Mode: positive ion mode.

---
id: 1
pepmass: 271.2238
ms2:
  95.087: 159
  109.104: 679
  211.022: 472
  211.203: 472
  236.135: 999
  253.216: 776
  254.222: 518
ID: Unassigned. tR 65 s.

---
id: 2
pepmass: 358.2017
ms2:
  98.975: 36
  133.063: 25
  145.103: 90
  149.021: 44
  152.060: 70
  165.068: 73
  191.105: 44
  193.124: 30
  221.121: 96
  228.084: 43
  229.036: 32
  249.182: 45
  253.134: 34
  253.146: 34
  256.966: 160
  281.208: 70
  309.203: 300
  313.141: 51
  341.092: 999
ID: Not annotated. tR 81 s.

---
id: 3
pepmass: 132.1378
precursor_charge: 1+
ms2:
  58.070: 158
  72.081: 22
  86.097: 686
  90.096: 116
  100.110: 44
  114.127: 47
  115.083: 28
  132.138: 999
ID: Likely formula C7H17NO ([M+H]+, ion C7H18NO+). Class: Organonitrogen compounds. Confidence 0.91. tR 91 s.
Assigned peaks: 132.138 = C7H18NO+ precursor; 114.127 = C7H16N+ loss of H2O; 86.097 = C5H12N+ loss of C2H6O

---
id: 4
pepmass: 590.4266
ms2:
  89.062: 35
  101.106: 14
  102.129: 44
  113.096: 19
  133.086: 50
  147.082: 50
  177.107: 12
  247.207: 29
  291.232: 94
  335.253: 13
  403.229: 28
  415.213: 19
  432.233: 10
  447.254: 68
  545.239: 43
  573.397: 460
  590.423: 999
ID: No confident match or formula. tR 84 s.

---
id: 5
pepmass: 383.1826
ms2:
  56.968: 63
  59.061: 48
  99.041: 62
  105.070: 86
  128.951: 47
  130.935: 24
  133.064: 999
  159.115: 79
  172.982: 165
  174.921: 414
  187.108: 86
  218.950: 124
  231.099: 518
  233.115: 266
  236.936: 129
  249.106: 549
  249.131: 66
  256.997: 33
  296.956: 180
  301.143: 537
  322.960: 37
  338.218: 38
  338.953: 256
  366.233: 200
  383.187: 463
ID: Not annotated. tR 71 s.

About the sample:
Organism: Homo sapiens
Material: white adipose tissue
Method: positive ion mode
Treatment: vehicle control (untreated)
Study: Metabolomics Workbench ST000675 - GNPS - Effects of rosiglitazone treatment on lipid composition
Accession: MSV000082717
